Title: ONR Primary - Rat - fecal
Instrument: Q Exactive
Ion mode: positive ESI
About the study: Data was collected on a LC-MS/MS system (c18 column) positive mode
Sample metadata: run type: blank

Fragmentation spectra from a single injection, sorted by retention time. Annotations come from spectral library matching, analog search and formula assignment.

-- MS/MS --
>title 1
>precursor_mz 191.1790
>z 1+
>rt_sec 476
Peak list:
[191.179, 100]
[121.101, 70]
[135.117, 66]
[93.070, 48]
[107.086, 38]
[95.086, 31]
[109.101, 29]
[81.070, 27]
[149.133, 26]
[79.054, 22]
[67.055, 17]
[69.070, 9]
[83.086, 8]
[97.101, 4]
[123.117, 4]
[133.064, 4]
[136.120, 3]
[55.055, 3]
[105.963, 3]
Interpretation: Composition C14H23+; not identified further.
Peaks:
- m/z 55.055 C4H7+
- m/z 67.055 C5H7+
- m/z 69.070 C5H9+
- m/z 79.054 C6H7+
- m/z 81.070 C6H9+
- m/z 83.086 C6H11+
- m/z 93.070 C7H9+ (loss of C7H14)
- m/z 95.086 C7H11+ (loss of C7H12)
- m/z 97.101 C7H13+ (loss of C7H10)
- m/z 107.086 C8H11+ (loss of C6H12)
- m/z 109.101 C8H13+ (loss of C6H10)
- m/z 121.101 C9H13+ (loss of C5H10)
- m/z 123.117 C9H15+ (loss of C5H8)
- m/z 135.117 C10H15+ (loss of C4H8)
- m/z 149.133 C11H17+ (loss of C3H6)
- m/z 191.179 C14H23+ precursor

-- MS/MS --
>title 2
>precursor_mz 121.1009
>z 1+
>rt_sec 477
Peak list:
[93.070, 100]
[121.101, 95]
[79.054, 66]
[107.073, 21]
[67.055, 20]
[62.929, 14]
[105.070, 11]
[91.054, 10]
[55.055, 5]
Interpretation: Composition C9H13+; not identified further.
Peaks:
- m/z 55.055 C4H7+ (loss of C5H6)
- m/z 67.055 C5H7+ (loss of C4H6)
- m/z 79.054 C6H7+ (loss of C3H6)
- m/z 91.054 C7H7+ (loss of C2H6)
- m/z 93.070 C7H9+ (loss of C2H4)
- m/z 105.070 C8H9+ (loss of CH4)
- m/z 121.101 C9H13+ precursor

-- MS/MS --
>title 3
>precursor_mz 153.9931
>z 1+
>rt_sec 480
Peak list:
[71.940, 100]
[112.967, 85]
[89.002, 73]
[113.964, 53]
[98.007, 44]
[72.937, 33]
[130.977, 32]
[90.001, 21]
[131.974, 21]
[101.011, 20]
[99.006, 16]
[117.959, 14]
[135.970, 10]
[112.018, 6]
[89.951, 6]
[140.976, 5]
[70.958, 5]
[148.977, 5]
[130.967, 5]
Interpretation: Not annotated.

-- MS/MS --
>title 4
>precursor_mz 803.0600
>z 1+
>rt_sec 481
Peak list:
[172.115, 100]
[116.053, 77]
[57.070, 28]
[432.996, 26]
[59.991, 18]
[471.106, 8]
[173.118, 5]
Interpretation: No confident match or formula.

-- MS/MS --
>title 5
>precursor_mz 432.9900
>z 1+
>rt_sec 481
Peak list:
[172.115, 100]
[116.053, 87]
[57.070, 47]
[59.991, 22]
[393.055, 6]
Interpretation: No annotation.

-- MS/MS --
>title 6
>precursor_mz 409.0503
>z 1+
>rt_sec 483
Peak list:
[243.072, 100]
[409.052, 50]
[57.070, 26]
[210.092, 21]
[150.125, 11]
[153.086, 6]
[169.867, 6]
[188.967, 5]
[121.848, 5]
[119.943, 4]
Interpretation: Not annotated.

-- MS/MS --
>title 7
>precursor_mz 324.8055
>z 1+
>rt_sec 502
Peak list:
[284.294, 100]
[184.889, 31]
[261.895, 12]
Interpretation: Not annotated.

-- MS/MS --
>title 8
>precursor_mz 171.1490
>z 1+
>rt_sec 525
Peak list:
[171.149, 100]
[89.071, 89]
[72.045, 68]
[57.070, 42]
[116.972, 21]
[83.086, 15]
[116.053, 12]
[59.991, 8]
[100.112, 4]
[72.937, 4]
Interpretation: Likely formula C9H18N2O ([M+H]+, ion C9H19N2O+).
Structure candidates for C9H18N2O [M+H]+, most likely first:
- 3-Cyclohexyl-1,1-dimethylurea, CN(C)C(=O)NC1CCCCC1, p=0.26
- something else, p=0.74
Peaks:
- m/z 57.070 C4H9+
- m/z 72.045 C3H6NO+ (loss of C6H13N)
- m/z 83.086 C6H11+ (loss of C3H8N2O)
- m/z 89.071 C3H9N2O+ (loss of C6H10)
- m/z 100.112 C6H14N+ (loss of C3H5NO)
- m/z 171.149 C9H19N2O+ precursor

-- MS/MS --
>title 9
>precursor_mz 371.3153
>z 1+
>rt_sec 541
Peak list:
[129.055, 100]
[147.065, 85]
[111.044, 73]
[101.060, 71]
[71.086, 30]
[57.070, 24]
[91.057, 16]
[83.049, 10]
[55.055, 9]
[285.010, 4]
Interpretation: Level 2: Di(2-ethylhexyl) adipate | C22H42O4 | [M+H]+ | CCCCC(CC)COC(=O)CCCCC(=O)OCC(CC)CCCC.
Peaks:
- m/z 55.055 C4H7+
- m/z 57.070 C4H9+
- m/z 71.086 C5H11+
- m/z 83.049 C5H7O+
- m/z 101.060 C5H9O2+
- m/z 111.044 C6H7O2+
- m/z 129.055 C6H9O3+
- m/z 147.065 C6H11O4+

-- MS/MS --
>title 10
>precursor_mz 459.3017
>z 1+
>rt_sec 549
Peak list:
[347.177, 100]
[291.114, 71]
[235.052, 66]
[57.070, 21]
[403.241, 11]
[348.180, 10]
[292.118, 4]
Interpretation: Likely formula C28H43O3P ([M+H]+, ion C28H44O3P+). Likely class: Benzene and substituted derivatives.
Structure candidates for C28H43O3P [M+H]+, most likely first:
- bis(2,4-ditert-butylphenyl) hydrogen phosphite, CC(C)(C)c1ccc(OP(O)Oc2ccc(C(C)(C)C)cc2C(C)(C)C)c(C(C)(C)C)c1, p=0.49
- bis(3,5-ditert-butylphenyl) hydrogen phosphite, CC(C)(C)c1cc(OP(O)Oc2cc(C(C)(C)C)cc(C(C)(C)C)c2)cc(C(C)(C)C)c1, p=0.03
- bis(3,4-ditert-butylphenyl) hydrogen phosphite, CC(C)(C)c1ccc(OP(O)Oc2ccc(C(C)(C)C)c(C(C)(C)C)c2)cc1C(C)(C)C, p=0.03
- something else, p=0.45
Peaks:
- m/z 57.070 C4H9+
- m/z 235.052 C12H12O3P+
- m/z 291.114 C16H20O3P+
- m/z 347.177 C20H28O3P+
- m/z 403.241 C24H36O3P+ (loss of C4H8)

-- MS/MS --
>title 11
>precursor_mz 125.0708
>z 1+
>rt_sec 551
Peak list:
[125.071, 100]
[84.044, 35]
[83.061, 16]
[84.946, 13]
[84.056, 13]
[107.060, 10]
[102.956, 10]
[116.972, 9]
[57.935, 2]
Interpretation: Composition C6H9N2O+; not identified further.
Peaks:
- m/z 83.061 C4H7N2+ (loss of C2H2O)
- m/z 84.044 C4H6NO+ (loss of C2H3N)
- m/z 107.060 C6H7N2+ (loss of H2O)
- m/z 125.071 C6H9N2O+ precursor

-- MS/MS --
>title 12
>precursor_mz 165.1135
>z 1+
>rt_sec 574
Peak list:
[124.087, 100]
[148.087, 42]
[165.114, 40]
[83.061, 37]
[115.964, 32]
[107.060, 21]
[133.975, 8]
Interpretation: Composition C8H13N4+; not identified further.
Peaks:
- m/z 83.061 C4H7N2+ (loss of C4H6N2)
- m/z 107.060 C6H7N2+ (loss of C2H6N2)
- m/z 124.087 C6H10N3+ (loss of C2H3N)
- m/z 148.087 C8H10N3+ (loss of NH3)
- m/z 165.114 C8H13N4+ precursor

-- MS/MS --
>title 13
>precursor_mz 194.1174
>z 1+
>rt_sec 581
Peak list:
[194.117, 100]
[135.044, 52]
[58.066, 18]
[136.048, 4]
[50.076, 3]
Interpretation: Likely formula C11H15NO2 ([M+H]+, ion C11H16NO2+).
Structure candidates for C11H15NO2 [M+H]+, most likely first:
- 1,3-Benzodioxolylbutanamine, CCC(N)Cc1ccc2c(c1)OCO2, p=0.24
- 3-[[ethyl(methyl)amino]methyl]benzoic acid, CCN(C)Cc1cccc(C(=O)O)c1, p=0.05
- something else, p=0.71
Peaks:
- m/z 58.066 C3H8N+
- m/z 135.044 C8H7O2+ (loss of C3H9N)
- m/z 194.117 C11H16NO2+ precursor

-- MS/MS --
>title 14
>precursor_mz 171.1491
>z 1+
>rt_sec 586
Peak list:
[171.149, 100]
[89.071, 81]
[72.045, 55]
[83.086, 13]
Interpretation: Likely formula C9H18N2O ([M+H]+, ion C9H19N2O+).
Structure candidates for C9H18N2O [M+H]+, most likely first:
- 3-Cyclohexyl-1,1-dimethylurea, CN(C)C(=O)NC1CCCCC1, p=0.28
- something else, p=0.72
Peaks:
- m/z 72.045 C3H6NO+ (loss of C6H13N)
- m/z 83.086 C6H11+ (loss of C3H8N2O)
- m/z 89.071 C3H9N2O+ (loss of C6H10)
- m/z 171.149 C9H19N2O+ precursor

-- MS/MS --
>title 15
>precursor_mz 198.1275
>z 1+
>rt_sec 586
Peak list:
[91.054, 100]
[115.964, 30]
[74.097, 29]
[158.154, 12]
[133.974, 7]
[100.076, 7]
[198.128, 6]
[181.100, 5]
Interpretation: Composition C14H16N+; not identified further. Likely class: Benzene and substituted derivatives.
Peaks:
- m/z 91.054 C7H7+
- m/z 198.128 C14H16N+ precursor

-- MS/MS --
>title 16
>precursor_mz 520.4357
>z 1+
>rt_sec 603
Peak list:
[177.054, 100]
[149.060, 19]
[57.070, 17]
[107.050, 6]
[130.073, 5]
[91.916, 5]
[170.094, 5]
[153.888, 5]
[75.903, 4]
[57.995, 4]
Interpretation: Likely formula C32H54O4 ([M+NH4]+, ion C32H58NO4+).
Peaks:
- m/z 57.070 C4H9+
- m/z 107.050 C7H7O+
- m/z 149.060 C9H9O2+
- m/z 177.054 C10H9O3+

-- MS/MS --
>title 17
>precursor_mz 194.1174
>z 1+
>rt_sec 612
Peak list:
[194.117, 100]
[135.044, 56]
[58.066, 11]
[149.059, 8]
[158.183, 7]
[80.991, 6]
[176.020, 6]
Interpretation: Likely formula C11H15NO2 ([M+H]+, ion C11H16NO2+).
Structure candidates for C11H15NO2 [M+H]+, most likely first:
- 1,3-Benzodioxolylbutanamine, CCC(N)Cc1ccc2c(c1)OCO2, p=0.09
- CNC(C)Cc1cccc(C(=O)O)c1 (in silico), p=0.04
- something else, p=0.87
Peaks:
- m/z 58.066 C3H8N+
- m/z 135.044 C8H7O2+ (loss of C3H9N)
- m/z 149.059 C9H9O2+ (loss of C2H7N)
- m/z 194.117 C11H16NO2+ precursor

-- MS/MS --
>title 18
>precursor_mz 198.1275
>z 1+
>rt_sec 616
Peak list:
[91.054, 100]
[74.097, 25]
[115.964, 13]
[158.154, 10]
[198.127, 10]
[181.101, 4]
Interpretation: Composition C14H16N+; not identified further. Likely class: Benzene and substituted derivatives.
Peaks:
- m/z 91.054 C7H7+
- m/z 181.101 C14H13+ (loss of NH3)
- m/z 198.127 C14H16N+ precursor
